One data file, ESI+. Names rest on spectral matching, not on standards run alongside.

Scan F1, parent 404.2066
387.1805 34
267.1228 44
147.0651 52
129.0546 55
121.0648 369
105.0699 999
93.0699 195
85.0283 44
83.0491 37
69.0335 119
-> Likely formula C22H26O6 ([M+NH4]+, ion C22H30NO6+). RT = 374 s.
Fragment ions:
  267.1228 C14H19O5+
  147.0651 C6H11O4+
  129.0546 C6H9O3+
  121.0648 C8H9O+
  105.0699 C8H9+
  93.0699 C7H9+
  85.0283 C4H5O2+
  69.0335 C4H5O+
Candidates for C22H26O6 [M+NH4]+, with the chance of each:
  Cc1ccc(C2OC3COC(c4ccc(C)cc4)OC3C(C(O)CO)O2)cc1, p=47%
  Cc1ccc(C2OCC(C(O)C(O)C3COC(c4ccc(C)cc4)O3)O2)cc1, p=9%
  Cc1ccccc1C1OC2COC(c3ccccc3C)OC2C(C(O)CO)O1, p=4%
  Cc1ccc(C2OCC(C3OC(c4ccc(C)cc4)OC3C(O)CO)O2)cc1, p=3%
  none of these, p=37%

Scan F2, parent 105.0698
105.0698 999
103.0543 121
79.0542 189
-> The ion is C8H9+. RT = 376 s.
Fragment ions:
  105.0698 C8H9+ precursor
  79.0542 C6H7+ (loss of C2H2)
Candidates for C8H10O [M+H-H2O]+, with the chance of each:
  1-Phenylethanol, CC(O)c1ccccc1, p=50%
  1-ethenylcyclohexa-2,4-dien-1-ol, C=CC1(O)C=CC=CC1, p=4%
  none of these, p=46%

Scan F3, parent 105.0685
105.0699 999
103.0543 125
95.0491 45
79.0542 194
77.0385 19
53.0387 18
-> The ion is C8H9+. RT = 372 s.
Fragment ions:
  105.0699 C8H9+ precursor
  79.0542 C6H7+ (loss of C2H2)
  77.0385 C6H5+ (loss of C2H4)
  53.0387 C4H5+ (loss of C4H4)

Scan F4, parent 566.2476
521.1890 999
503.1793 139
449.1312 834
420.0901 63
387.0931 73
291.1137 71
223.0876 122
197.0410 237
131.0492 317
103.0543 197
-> Likely formula C28H34F3N3O6 ([M+H]+, ion C28H35F3N3O6+). Class: Indoles and derivatives. RT = 393 s.
Fragment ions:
  521.1890 C26H28F3N2O6+ (loss of C2H7N)
  503.1793 C26H26F3N2O5+ (loss of C2H9NO)
  449.1312 C22H20F3N2O5+
  223.0876 C11H12FN2O2+
  197.0410 C10H7F2O2+
  131.0492 C9H7O+
  103.0543 C8H7+

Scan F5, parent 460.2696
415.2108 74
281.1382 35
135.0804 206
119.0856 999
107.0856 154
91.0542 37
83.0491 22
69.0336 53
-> Formula only (level 4): ion C26H38NO6+; adduct uncertain. RT = 397 s.
Fragment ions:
  415.2108 C24H31O6+ (loss of C2H7N)
  135.0804 C9H11O+
  119.0856 C9H11+
  107.0856 C8H11+
  69.0336 C4H5O+

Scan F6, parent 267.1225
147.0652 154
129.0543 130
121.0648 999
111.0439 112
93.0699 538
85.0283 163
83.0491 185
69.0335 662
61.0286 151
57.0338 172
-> The ion is C14H19O5+. RT = 374 s.
Fragment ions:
  147.0652 C6H11O4+
  129.0543 C6H9O3+
  121.0648 C8H9O+
  111.0439 C6H7O2+
  93.0699 C7H9+
  85.0283 C4H5O2+
  83.0491 C5H7O+
  69.0335 C4H5O+
  61.0286 C2H5O2+
  57.0338 C3H5O+
Candidates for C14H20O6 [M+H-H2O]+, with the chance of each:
  Cc1ccc(C2OC(CO)C(O)C(C(O)CO)O2)cc1, p=6%
  Cc1ccc(C2OCC(O)C(C(O)C(O)CO)O2)cc1, p=6%
  none of these, p=88%

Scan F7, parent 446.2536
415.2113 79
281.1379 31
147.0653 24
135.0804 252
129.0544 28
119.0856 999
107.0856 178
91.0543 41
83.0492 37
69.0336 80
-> The ion is C25H36NO6+. RT = 397 s.
Fragment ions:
  415.2113 C24H31O6+ (loss of CH5N)
  135.0804 C9H11O+
  119.0856 C9H11+
  107.0856 C8H11+
  91.0543 C7H7+
  69.0336 C4H5O+

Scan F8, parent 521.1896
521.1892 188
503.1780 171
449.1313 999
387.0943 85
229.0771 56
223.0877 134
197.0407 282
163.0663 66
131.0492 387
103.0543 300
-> Neutral formula C26H27F3N2O6 ([M+H]+); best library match Tezacaftor, SMILES CC(C)(CO)c1cc2cc(NC(=O)C3(c4ccc5c(c4)OC(F)(F)O5)CC3)c(F)cc2n1CC(O)CO. Regioisomers cannot be ruled out by MS2. Compound class: Organoheterocyclic compounds / Indoles and derivatives. May be an in-source fragment of F4. RT = 393 s.
Fragment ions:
  521.1892 C26H28F3N2O6+ precursor
  503.1780 C26H26F3N2O5+ (loss of H2O)
  449.1313 C22H20F3N2O5+ (loss of C4H8O)
  229.0771 C13H10FN2O+
  223.0877 C11H12FN2O2+
  163.0663 C9H8FN2+
  131.0492 C9H7O+
  103.0543 C8H7+

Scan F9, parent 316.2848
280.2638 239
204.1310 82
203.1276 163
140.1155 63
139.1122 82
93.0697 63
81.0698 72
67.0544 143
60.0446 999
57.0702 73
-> The ion is C18H38NO3+. RT = 368 s.
Fragment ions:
  280.2638 C18H34NO+ (loss of 2 H2O)
  139.1122 C9H15O+
  93.0697 C7H9+
  81.0698 C6H9+
  67.0544 C5H7+
  60.0446 C2H6NO+
  57.0702 C4H9+
Candidates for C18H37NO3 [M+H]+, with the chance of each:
  Prosopine, CC(O)CCCCCCCCCCC1CCC(O)C(CO)N1, p=11%
  none of these, p=89%

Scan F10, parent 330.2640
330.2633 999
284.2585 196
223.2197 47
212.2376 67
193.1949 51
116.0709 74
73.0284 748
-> The ion is C18H36NO4+. RT = 379 s.
Fragment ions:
  330.2633 C18H36NO4+ precursor
  284.2585 C17H34NO2+ (loss of CH2O2)
  212.2376 C14H30N+
  193.1949 C14H25+
  116.0709 C5H10NO2+
  73.0284 C3H5O2+

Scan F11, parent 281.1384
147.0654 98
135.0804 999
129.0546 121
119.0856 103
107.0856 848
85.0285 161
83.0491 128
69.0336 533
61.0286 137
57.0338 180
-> The ion is C15H21O5+. RT = 398 s.
Fragment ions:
  147.0654 C6H11O4+
  135.0804 C9H11O+
  129.0546 C6H9O3+
  119.0856 C9H11+
  107.0856 C8H11+
  85.0285 C4H5O2+
  83.0491 C5H7O+
  69.0336 C4H5O+
  61.0286 C2H5O2+
  57.0338 C3H5O+
Candidates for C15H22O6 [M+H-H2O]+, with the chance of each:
  Cc1ccc(C2OC(CO)C(O)C(C(O)CO)O2)cc1C, p=27%
  Cc1ccc(C2OCC(O)C(C(O)C(O)CO)O2)cc1C, p=9%
  Cc1ccc(C2OCC(O)C(C(O)C(O)CO)O2)c(C)c1, p=7%
  none of these, p=57%

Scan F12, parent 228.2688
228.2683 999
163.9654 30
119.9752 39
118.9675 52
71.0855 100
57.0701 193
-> The ion is C15H34N+. Class: Organonitrogen compounds. RT = 397 s.
Fragment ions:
  228.2683 C15H34N+ precursor
  71.0855 C5H11+
  57.0701 C4H9+

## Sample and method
Source: Homo sapiens
Acquired on: Q Exactive
Run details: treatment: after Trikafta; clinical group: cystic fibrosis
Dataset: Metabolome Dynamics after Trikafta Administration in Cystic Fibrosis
